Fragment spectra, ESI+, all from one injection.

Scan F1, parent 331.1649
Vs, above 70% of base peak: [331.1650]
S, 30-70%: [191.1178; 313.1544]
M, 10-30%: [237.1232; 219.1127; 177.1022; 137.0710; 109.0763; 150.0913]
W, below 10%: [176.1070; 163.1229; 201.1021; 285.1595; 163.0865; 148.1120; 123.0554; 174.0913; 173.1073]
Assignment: Likely formula C18H22N2O4 ([M+H]+, ion C18H23N2O4+). Confidence 0.74. tR 543 s.
Peaks: 331.1650 C18H23N2O4+ precursor | 313.1544 C18H21N2O3+ (H2O lost) | 285.1595 C17H21N2O2+ (CH2O2 lost) | 237.1232 C12H17N2O3+ (C6H6O lost) | 219.1127 C12H15N2O2+ | 201.1021 C12H13N2O+ | 191.1178 C11H15N2O+ | 177.1022 C10H13N2O+ | 176.1070 C11H14NO+ | 174.0913 C11H12NO+ | 173.1073 C11H13N2+ | 163.1229 C10H15N2+ | 163.0865 C9H11N2O+ | 150.0913 C9H12NO+ | 148.1120 C10H14N+ | 137.0710 C7H9N2O+ | 123.0554 C6H7N2O+ | 109.0763 C6H9N2+

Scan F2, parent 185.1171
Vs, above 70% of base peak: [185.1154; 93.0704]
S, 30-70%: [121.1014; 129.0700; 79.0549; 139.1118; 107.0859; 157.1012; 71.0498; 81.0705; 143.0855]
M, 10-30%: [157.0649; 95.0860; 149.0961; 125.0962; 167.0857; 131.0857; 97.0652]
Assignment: Formula only (level 4): ion C10H17O3+; adduct uncertain. tR 542 s.
Peaks: 185.1154 C10H17O3+ precursor | 149.0961 C10H13O+ (2 H2O lost) | 139.1118 C9H15O+ (CH2O2 lost) | 131.0857 C10H11+ (3 H2O lost) | 125.0962 C8H13O+ (C2H4O2 lost) | 121.1014 C9H13+ (CH2O2 + H2O lost) | 107.0859 C8H11+ (C2H6O3 lost) | 97.0652 C6H9O+ (C4H8O2 lost) | 95.0860 C7H11+ (C3H6O3 lost) | 93.0704 C7H9+ (C3H8O3 lost) | 81.0705 C6H9+ | 79.0549 C6H7+ | 71.0498 C4H7O+

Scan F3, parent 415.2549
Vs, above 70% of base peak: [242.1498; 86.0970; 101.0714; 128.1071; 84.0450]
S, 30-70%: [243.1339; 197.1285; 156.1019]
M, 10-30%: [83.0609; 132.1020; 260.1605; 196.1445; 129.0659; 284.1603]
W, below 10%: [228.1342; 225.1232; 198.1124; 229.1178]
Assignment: Likely formula C19H34N4O6 ([M+H]+, ion C19H35N4O6+). Likely class: Carboxylic acids and derivatives. Confidence 1.00. tR 544 s.
Peaks: 284.1603 C13H22N3O4+ | 260.1605 C11H22N3O4+ | 243.1339 C11H19N2O4+ | 242.1498 C11H20N3O3+ | 228.1342 C10H18N3O3+ | 197.1285 C10H17N2O2+ | 196.1445 C10H18N3O+ | 156.1019 C8H14NO2+ | 132.1020 C6H14NO2+ | 129.0659 C5H9N2O2+ | 128.1071 C7H14NO+ | 101.0714 C4H9N2O+ | 86.0970 C5H12N+ | 84.0450 C4H6NO+ | 83.0609 C4H7N2+

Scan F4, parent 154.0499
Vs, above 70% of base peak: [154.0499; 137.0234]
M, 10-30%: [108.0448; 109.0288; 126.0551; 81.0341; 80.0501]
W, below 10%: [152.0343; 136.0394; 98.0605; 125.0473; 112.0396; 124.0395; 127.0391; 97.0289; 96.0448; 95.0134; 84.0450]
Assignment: The ion is C7H8NO3+. Confidence 1.00. tR 620 s.
Peaks: 154.0499 C7H8NO3+ precursor | 137.0234 C7H5O3+ (NH3 lost) | 136.0394 C7H6NO2+ (H2O lost) | 126.0551 C6H8NO2+ (CO lost) | 109.0288 C6H5O2+ (CH3NO lost) | 108.0448 C6H6NO+ (CH2O2 lost) | 98.0605 C5H8NO+ (C2O2 lost) | 81.0341 C5H5O+ (C2H3NO2 lost) | 80.0501 C5H6N+ (C2H2O3 lost)

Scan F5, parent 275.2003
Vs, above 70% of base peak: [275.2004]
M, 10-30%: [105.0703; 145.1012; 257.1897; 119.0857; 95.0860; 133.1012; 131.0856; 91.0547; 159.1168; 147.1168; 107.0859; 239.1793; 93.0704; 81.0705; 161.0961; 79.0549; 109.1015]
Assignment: The ion is C18H27O2+. Likely class: Fatty Acyls. Confidence 1.00. tR 604 s.
Peaks: 275.2004 C18H27O2+ precursor | 257.1897 C18H25O+ (H2O lost) | 239.1793 C18H23+ (2 H2O lost) | 161.0961 C11H13O+ | 159.1168 C12H15+ | 147.1168 C11H15+ | 145.1012 C11H13+ | 133.1012 C10H13+ | 131.0856 C10H11+ | 119.0857 C9H11+ | 109.1015 C8H13+ | 107.0859 C8H11+ | 105.0703 C8H9+ | 95.0860 C7H11+ | 93.0704 C7H9+ | 91.0547 C7H7+ | 81.0705 C6H9+ | 79.0549 C6H7+

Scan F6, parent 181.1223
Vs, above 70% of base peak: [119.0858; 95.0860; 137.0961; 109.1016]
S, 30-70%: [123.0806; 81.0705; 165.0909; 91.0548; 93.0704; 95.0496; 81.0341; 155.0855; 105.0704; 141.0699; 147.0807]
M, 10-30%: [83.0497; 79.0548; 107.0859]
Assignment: The ion is C11H17O2+. Confidence 0.92. tR 553 s.
Peaks: 165.0909 C10H13O2+ (CH4 lost) | 147.0807 C10H11O+ (CH6O lost) | 137.0961 C9H13O+ (C2H4O lost) | 123.0806 C8H11O+ (C3H6O lost) | 119.0858 C9H11+ (C2H6O2 lost) | 109.1016 C8H13+ (C3H4O2 lost) | 107.0859 C8H11+ (C3H6O2 lost) | 105.0704 C8H9+ (C3H8O2 lost) | 95.0860 C7H11+ (C4H6O2 lost) | 95.0496 C6H7O+ (C5H10O lost) | 93.0704 C7H9+ (C4H8O2 lost) | 91.0548 C7H7+ (C4H10O2 lost) | 83.0497 C5H7O+ (C6H10O lost) | 81.0705 C6H9+ | 81.0341 C5H5O+ | 79.0548 C6H7+

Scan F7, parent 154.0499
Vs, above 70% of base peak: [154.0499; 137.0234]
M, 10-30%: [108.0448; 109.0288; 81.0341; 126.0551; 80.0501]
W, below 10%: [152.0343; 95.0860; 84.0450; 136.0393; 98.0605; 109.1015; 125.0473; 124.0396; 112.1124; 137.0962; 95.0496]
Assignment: Likely formula C7H7NO3 ([M+H]+, ion C7H8NO3+). Confidence 0.76. tR 596 s.
Peaks: 154.0499 C7H8NO3+ precursor | 137.0234 C7H5O3+ (NH3 lost) | 136.0393 C7H6NO2+ (H2O lost) | 126.0551 C6H8NO2+ (CO lost) | 109.0288 C6H5O2+ (CH3NO lost) | 108.0448 C6H6NO+ (CH2O2 lost) | 98.0605 C5H8NO+ (C2O2 lost) | 84.0450 C4H6NO+ (C3H2O2 lost) | 81.0341 C5H5O+ (C2H3NO2 lost) | 80.0501 C5H6N+ (C2H2O3 lost)

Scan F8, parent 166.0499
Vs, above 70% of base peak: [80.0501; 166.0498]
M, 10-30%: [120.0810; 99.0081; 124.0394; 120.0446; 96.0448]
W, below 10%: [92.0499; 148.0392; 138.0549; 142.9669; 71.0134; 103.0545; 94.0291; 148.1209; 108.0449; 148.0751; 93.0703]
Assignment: The ion is C8H8NO3+. Confidence 1.00. tR 600 s.
Peaks: 166.0498 C8H8NO3+ precursor | 148.0392 C8H6NO2+ (H2O lost) | 138.0549 C7H8NO2+ (CO lost) | 124.0394 C6H6NO2+ (C2H2O lost) | 120.0446 C7H6NO+ (CH2O2 lost) | 99.0081 C4H3O3+ (C4H5N lost) | 96.0448 C5H6NO+ (C3H2O2 lost) | 92.0499 C6H6N+ (C2H2O3 lost) | 80.0501 C5H6N+ (C3H2O3 lost)
Ranked candidates for C8H9NO4 [M+H-H2O]+: 2-pyrrol-1-ylbutanedioic acid, O=C(O)CC(C(=O)O)n1cccc1: 34% | none of these: 66%

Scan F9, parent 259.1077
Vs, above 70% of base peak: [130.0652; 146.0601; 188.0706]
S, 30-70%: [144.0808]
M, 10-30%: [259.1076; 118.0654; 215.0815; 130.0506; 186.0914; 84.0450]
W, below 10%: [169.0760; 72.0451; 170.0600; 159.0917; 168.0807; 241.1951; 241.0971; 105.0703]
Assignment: Likely formula C14H14N2O3 ([M+H]+, ion C14H15N2O3+). Confidence 0.94. tR 599 s.
Peaks: 259.1076 C14H15N2O3+ precursor | 241.0971 C14H13N2O2+ (H2O lost) | 215.0815 C12H11N2O2+ (C2H4O lost) | 188.0706 C11H10NO2+ (C3H5NO lost) | 186.0914 C12H12NO+ (C2H3NO2 lost) | 170.0600 C11H8NO+ (C3H7NO2 lost) | 169.0760 C11H9N2+ (C3H6O3 lost) | 168.0807 C12H10N+ (C2H5NO3 lost) | 159.0917 C10H11N2+ | 146.0601 C9H8NO+ | 144.0808 C10H10N+ | 130.0652 C9H8N+ | 130.0506 C5H8NO3+ | 118.0654 C8H8N+ | 105.0703 C8H9+ | 84.0450 C4H6NO+ | 72.0451 C3H6NO+

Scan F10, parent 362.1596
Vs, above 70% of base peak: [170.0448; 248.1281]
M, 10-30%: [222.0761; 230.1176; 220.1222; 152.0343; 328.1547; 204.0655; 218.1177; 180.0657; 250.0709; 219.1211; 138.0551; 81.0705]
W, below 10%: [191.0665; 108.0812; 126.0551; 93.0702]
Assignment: The ion is C19H24NO6+. Confidence 0.93. tR 615 s.
Peaks: 250.0709 C12H12NO5+ | 248.1281 C14H18NO3+ | 230.1176 C14H16NO2+ | 222.0761 C11H12NO4+ | 218.1177 C13H16NO2+ | 204.0655 C11H10NO3+ | 180.0657 C9H10NO3+ | 170.0448 C7H8NO4+ | 152.0343 C7H6NO3+ | 138.0551 C7H8NO2+ | 126.0551 C6H8NO2+ | 108.0812 C7H10N+ | 93.0702 C7H9+ | 81.0705 C6H9+

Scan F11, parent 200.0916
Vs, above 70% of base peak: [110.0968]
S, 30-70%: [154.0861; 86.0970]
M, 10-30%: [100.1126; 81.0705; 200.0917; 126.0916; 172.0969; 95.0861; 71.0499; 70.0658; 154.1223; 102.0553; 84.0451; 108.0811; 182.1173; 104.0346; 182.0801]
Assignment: The ion is C9H14NO4+. Confidence 1.00. tR 607 s.
Peaks: 200.0917 C9H14NO4+ precursor | 172.0969 C8H14NO3+ (CO lost) | 154.0861 C8H12NO2+ (CH2O2 lost) | 126.0916 C7H12NO+ (C2H2O3 lost) | 110.0968 C7H12N+ (C2H2O4 lost) | 108.0811 C7H10N+ (C2H4O4 lost) | 104.0346 C3H6NO3+ (C6H8O lost) | 102.0553 C4H8NO2+ (C5H6O2 lost) | 100.1126 C6H14N+ (C3O4 lost) | 95.0861 C7H11+ | 86.0970 C5H12N+ | 84.0451 C4H6NO+ | 81.0705 C6H9+ | 71.0499 C4H7O+ | 70.0658 C4H8N+

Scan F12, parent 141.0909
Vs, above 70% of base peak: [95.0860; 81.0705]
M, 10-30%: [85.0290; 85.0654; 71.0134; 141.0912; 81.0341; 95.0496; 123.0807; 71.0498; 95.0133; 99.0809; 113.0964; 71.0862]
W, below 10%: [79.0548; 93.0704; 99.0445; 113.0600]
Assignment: The ion is C8H13O2+. Confidence 1.00. tR 561 s.
Peaks: 141.0912 C8H13O2+ precursor | 123.0807 C8H11O+ (H2O lost) | 113.0964 C7H13O+ (CO lost) | 113.0600 C6H9O2+ (C2H4 lost) | 99.0809 C6H11O+ (C2H2O lost) | 99.0445 C5H7O2+ (C3H6 lost) | 95.0860 C7H11+ (CH2O2 lost) | 95.0496 C6H7O+ (C2H6O lost) | 93.0704 C7H9+ (CH4O2 lost) | 85.0654 C5H9O+ (C3H4O lost) | 85.0290 C4H5O2+ (C4H8 lost) | 81.0705 C6H9+ (C2H4O2 lost) | 81.0341 C5H5O+ (C3H8O lost) | 79.0548 C6H7+ (C2H6O2 lost) | 71.0862 C5H11+ (C3H2O2 lost) | 71.0498 C4H7O+ (C4H6O lost) | 71.0134 C3H3O2+ (C5H10 lost)

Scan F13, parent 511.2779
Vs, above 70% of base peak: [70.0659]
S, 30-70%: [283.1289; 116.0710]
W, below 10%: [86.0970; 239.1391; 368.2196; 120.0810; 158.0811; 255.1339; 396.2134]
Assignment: No confident match or formula. tR 577 s.

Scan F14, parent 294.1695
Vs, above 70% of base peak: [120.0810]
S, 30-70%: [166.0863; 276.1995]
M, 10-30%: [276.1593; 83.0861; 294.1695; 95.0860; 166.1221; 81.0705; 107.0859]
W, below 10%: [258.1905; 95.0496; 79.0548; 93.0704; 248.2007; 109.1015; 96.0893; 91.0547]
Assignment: The ion is C16H24NO4+. Confidence 0.91. tR 586 s.
Peaks: 294.1695 C16H24NO4+ precursor | 276.1593 C16H22NO3+ (H2O lost) | 166.1221 C10H16NO+ | 166.0863 C9H12NO2+ | 120.0810 C8H10N+ | 109.1015 C8H13+ | 107.0859 C8H11+ | 95.0860 C7H11+ | 95.0496 C6H7O+ | 93.0704 C7H9+ | 91.0547 C7H7+ | 83.0861 C6H11+ | 81.0705 C6H9+ | 79.0548 C6H7+

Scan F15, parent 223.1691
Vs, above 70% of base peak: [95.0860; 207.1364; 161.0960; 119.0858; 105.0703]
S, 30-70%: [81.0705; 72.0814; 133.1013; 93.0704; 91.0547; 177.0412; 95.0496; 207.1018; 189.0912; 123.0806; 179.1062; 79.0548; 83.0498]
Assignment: Likely formula C14H22O2 ([M+H]+, ion C14H23O2+). Confidence 0.92. tR 554 s.
Peaks: 179.1062 C11H15O2+ (C3H8 lost) | 161.0960 C11H13O+ (C3H10O lost) | 133.1013 C10H13+ (C4H10O2 lost) | 123.0806 C8H11O+ | 119.0858 C9H11+ | 105.0703 C8H9+ | 95.0860 C7H11+ | 95.0496 C6H7O+ | 93.0704 C7H9+ | 91.0547 C7H7+ | 83.0498 C5H7O+ | 81.0705 C6H9+ | 79.0548 C6H7+

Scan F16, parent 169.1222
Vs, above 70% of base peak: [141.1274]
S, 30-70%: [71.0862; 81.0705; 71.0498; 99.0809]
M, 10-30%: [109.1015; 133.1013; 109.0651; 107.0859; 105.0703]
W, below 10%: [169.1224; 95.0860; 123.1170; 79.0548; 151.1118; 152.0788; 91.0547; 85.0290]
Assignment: The ion is C10H17O2+. Confidence 1.00. tR 590 s.
Peaks: 169.1224 C10H17O2+ precursor | 151.1118 C10H15O+ (H2O lost) | 141.1274 C9H17O+ (CO lost) | 133.1013 C10H13+ (2 H2O lost) | 123.1170 C9H15+ (CH2O2 lost) | 109.1015 C8H13+ (C2H4O2 lost) | 109.0651 C7H9O+ (C3H8O lost) | 107.0859 C8H11+ (C2H6O2 lost) | 105.0703 C8H9+ (C2H8O2 lost) | 99.0809 C6H11O+ (C4H6O lost) | 95.0860 C7H11+ (C3H6O2 lost) | 91.0547 C7H7+ (C3H10O2 lost) | 85.0290 C4H5O2+ (C6H12 lost) | 81.0705 C6H9+ (C4H8O2 lost) | 79.0548 C6H7+ (C4H10O2 lost) | 71.0862 C5H11+ (C5H6O2 lost) | 71.0498 C4H7O+ (C6H10O lost)

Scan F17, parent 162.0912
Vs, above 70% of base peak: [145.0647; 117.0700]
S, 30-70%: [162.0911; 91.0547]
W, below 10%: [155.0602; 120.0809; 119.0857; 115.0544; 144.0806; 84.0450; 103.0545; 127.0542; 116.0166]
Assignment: The ion is C10H12NO+. Confidence 0.99. tR 562 s.
Peaks: 162.0911 C10H12NO+ precursor | 145.0647 C10H9O+ (NH3 lost) | 144.0806 C10H10N+ (H2O lost) | 120.0809 C8H10N+ (C2H2O lost) | 119.0857 C9H11+ (HNCO lost) | 117.0700 C9H9+ (CH3NO lost) | 115.0544 C9H7+ (CH5NO lost) | 91.0547 C7H7+ (C3H5NO lost)

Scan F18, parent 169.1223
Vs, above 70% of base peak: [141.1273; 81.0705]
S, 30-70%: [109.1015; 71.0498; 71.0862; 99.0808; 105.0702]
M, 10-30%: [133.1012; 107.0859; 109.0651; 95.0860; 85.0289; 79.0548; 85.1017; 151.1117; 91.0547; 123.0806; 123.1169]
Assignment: The ion is C10H17O2+. Confidence 1.00. tR 542 s.
Peaks: 151.1117 C10H15O+ (H2O lost) | 141.1273 C9H17O+ (CO lost) | 133.1012 C10H13+ (2 H2O lost) | 123.1169 C9H15+ (CH2O2 lost) | 123.0806 C8H11O+ (C2H6O lost) | 109.1015 C8H13+ (C2H4O2 lost) | 109.0651 C7H9O+ (C3H8O lost) | 107.0859 C8H11+ (C2H6O2 lost) | 105.0702 C8H9+ (C2H8O2 lost) | 99.0808 C6H11O+ (C4H6O lost) | 95.0860 C7H11+ (C3H6O2 lost) | 91.0547 C7H7+ (C3H10O2 lost) | 85.1017 C6H13+ (C4H4O2 lost) | 85.0289 C4H5O2+ (C6H12 lost) | 81.0705 C6H9+ (C4H8O2 lost) | 79.0548 C6H7+ (C4H10O2 lost) | 71.0862 C5H11+ (C5H6O2 lost) | 71.0498 C4H7O+ (C6H10O lost)

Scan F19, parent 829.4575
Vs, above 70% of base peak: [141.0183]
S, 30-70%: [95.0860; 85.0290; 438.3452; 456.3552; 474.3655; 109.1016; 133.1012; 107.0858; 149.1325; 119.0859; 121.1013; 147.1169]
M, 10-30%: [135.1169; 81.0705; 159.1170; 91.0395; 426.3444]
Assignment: The ion is C42H69O16+. Confidence 1.00. tR 613 s.
Peaks: 159.1170 C12H15+ | 149.1325 C11H17+ | 147.1169 C11H15+ | 141.0183 C6H5O4+ | 135.1169 C10H15+ | 133.1012 C10H13+ | 121.1013 C9H13+ | 119.0859 C9H11+ | 109.1016 C8H13+ | 107.0858 C8H11+ | 95.0860 C7H11+ | 91.0395 C3H7O3+ | 85.0290 C4H5O2+ | 81.0705 C6H9+

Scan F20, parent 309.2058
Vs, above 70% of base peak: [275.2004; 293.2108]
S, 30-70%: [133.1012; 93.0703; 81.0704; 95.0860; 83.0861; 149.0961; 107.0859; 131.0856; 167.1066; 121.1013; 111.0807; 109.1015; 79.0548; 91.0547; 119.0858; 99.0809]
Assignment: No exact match. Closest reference: FA 18:2;O3 ([M+H-2H2O]+ 293.2111), shifted by +15.9949 (+O). Ion formula C18H29O4+. Most simply an extra oxygen (hydroxylated or oxidized form), position undetermined. The link is tentative. tR 616 s.
Peaks: 167.1066 C10H15O2+ | 149.0961 C10H13O+ | 133.1012 C10H13+ | 131.0856 C10H11+ | 121.1013 C9H13+ | 119.0858 C9H11+ | 111.0807 C7H11O+ | 109.1015 C8H13+ | 107.0859 C8H11+ | 99.0809 C6H11O+ | 95.0860 C7H11+ | 93.0703 C7H9+ | 91.0547 C7H7+ | 83.0861 C6H11+ | 81.0704 C6H9+ | 79.0548 C6H7+

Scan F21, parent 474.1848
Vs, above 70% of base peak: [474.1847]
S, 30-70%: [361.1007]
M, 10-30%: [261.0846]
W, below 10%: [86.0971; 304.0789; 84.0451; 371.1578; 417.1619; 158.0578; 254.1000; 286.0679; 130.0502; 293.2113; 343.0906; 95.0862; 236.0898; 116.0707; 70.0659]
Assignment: Likely formula C21H29N3O8 ([M+Na]+, ion C21H29N3NaO8+). Confidence 0.97. tR 605 s.
Peaks: 474.1847 C21H29N3NaO8+ precursor | 371.1578 C18H24N2NaO5+ | 361.1007 C15H18N2NaO7+ | 343.0906 C15H16N2NaO6+ | 293.2113 C18H29O3+ | 286.0679 C10H12N3O7+ | 261.0846 C11H14N2NaO4+ | 254.1000 C10H17NNaO5+ | 236.0898 C10H15NNaO4+ | 158.0578 C8H9NNaO+ | 130.0502 C5H8NO3+ | 116.0707 C5H10NO2+ | 95.0862 C7H11+ | 86.0971 C5H12N+ | 84.0451 C4H6NO+ | 70.0659 C4H8N+

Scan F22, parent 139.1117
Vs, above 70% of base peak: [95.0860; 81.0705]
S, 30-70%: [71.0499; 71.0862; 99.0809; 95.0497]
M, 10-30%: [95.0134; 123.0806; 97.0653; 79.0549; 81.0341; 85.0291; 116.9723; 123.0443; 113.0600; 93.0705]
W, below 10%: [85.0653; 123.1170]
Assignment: The ion is C9H15O+. Confidence 0.99. tR 602 s.
Peaks: 123.0806 C8H11O+ (CH4 lost) | 99.0809 C6H11O+ (C3H4 lost) | 97.0653 C6H9O+ (C3H6 lost) | 95.0860 C7H11+ (C2H4O lost) | 95.0497 C6H7O+ (C3H8 lost) | 93.0705 C7H9+ (C2H6O lost) | 85.0653 C5H9O+ (C4H6 lost) | 81.0705 C6H9+ (C3H6O lost) | 81.0341 C5H5O+ (C4H10 lost) | 79.0549 C6H7+ (C3H8O lost) | 71.0862 C5H11+ (C4H4O lost) | 71.0499 C4H7O+ (C5H8 lost)

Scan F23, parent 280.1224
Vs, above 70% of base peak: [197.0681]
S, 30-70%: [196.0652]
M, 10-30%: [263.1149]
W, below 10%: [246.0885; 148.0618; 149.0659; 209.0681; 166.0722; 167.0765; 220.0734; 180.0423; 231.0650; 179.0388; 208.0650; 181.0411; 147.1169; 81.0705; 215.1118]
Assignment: Unknown. tR 574 s.

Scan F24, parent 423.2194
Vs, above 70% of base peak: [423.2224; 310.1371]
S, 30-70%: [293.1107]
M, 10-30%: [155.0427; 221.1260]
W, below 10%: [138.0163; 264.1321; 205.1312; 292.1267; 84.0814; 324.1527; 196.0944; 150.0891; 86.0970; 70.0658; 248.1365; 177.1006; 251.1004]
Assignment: No confident match or formula. tR 543 s.

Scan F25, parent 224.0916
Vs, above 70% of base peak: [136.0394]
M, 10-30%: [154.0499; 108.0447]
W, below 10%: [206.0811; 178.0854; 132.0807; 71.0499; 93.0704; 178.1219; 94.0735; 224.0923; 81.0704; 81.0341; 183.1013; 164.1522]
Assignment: Likely formula C11H13NO4 ([M+H]+, ion C11H14NO4+). Likely class: Benzene and substituted derivatives. Confidence 0.97. tR 608 s.
Peaks: 224.0923 C11H14NO4+ precursor | 206.0811 C11H12NO3+ (H2O lost) | 154.0499 C7H8NO3+ (C4H6O lost) | 136.0394 C7H6NO2+ (C4H8O2 lost) | 108.0447 C6H6NO+

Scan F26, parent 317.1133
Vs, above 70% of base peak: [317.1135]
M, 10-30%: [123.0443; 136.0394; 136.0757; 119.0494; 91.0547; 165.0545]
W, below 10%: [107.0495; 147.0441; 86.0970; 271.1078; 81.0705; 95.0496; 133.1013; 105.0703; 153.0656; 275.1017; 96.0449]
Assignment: Likely formula C16H16N2O5 ([M+H]+, ion C16H17N2O5+). Likely class: Carboxylic acids and derivatives. Confidence 0.78. tR 583 s.
Peaks: 317.1135 C16H17N2O5+ precursor | 271.1078 C15H15N2O3+ (CH2O2 lost) | 165.0545 C9H9O3+ | 153.0656 C7H9N2O2+ | 147.0441 C9H7O2+ | 136.0757 C8H10NO+ | 136.0394 C7H6NO2+ | 133.1013 C10H13+ | 123.0443 C7H7O2+ | 119.0494 C8H7O+ | 107.0495 C7H7O+ | 105.0703 C8H9+ | 96.0449 C5H6NO+ | 95.0496 C6H7O+ | 91.0547 C7H7+ | 81.0705 C6H9+

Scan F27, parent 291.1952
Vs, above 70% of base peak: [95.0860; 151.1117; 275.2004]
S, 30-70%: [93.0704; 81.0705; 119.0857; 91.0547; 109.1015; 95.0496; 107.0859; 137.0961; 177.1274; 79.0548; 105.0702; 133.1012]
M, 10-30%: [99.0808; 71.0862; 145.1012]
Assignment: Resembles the [M+H-2H2O]+ spectrum of FA 18:2;O3 (m/z 293.2111); the precursor differs by -H2. That gives C18H27O3+. The scaffold is a hypothesis. tR 599 s.
Peaks: 151.1117 C10H15O+ | 145.1012 C11H13+ | 137.0961 C9H13O+ | 133.1012 C10H13+ | 119.0857 C9H11+ | 109.1015 C8H13+ | 107.0859 C8H11+ | 105.0702 C8H9+ | 95.0860 C7H11+ | 95.0496 C6H7O+ | 93.0704 C7H9+ | 91.0547 C7H7+ | 81.0705 C6H9+ | 79.0548 C6H7+

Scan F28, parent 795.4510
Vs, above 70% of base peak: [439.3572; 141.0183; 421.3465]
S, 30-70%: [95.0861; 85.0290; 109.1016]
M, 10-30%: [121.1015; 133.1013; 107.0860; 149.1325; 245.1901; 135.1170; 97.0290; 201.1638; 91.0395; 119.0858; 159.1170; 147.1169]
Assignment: C42H66O14, [M+H]+: Olean-12-en-28-oic acid, 3-[(3-O-beta-D-glucopyranosyl-beta-D-glucopyranuronosyl)oxy]-, (3beta)- or an isomer (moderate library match). CC1(C)CCC2(C(=O)O)CCC3(C)C(=CCC4C5(C)CCC(OC6OC(C(=O)O)C(O)C(OC7OC(CO)C(O)C(O)C7O)C6O)C(C)(C)C5CCC43C)C2C1. Belongs to Lipids and lipid-like molecules > Prenol lipids. tR 587 s.
Peaks: 439.3572 C30H47O2+ | 201.1638 C15H21+ | 149.1325 C11H17+ | 147.1169 C11H15+ | 141.0183 C6H5O4+ | 135.1170 C10H15+ | 133.1013 C10H13+ | 121.1015 C9H13+ | 119.0858 C9H11+ | 109.1016 C8H13+ | 107.0860 C8H11+ | 97.0290 C5H5O2+ | 95.0861 C7H11+ | 91.0395 C3H7O3+ | 85.0290 C4H5O2+

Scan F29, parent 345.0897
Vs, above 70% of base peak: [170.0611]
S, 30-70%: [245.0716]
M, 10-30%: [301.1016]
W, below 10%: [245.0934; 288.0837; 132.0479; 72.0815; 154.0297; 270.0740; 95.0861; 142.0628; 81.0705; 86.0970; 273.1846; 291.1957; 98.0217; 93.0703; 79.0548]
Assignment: No confident match or formula. tR 550 s.

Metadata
Source: Streptomyces pratensis
Acquired on: Q Exactive
Medium: SY
Extract: PBS
Genotype: wild type
Title: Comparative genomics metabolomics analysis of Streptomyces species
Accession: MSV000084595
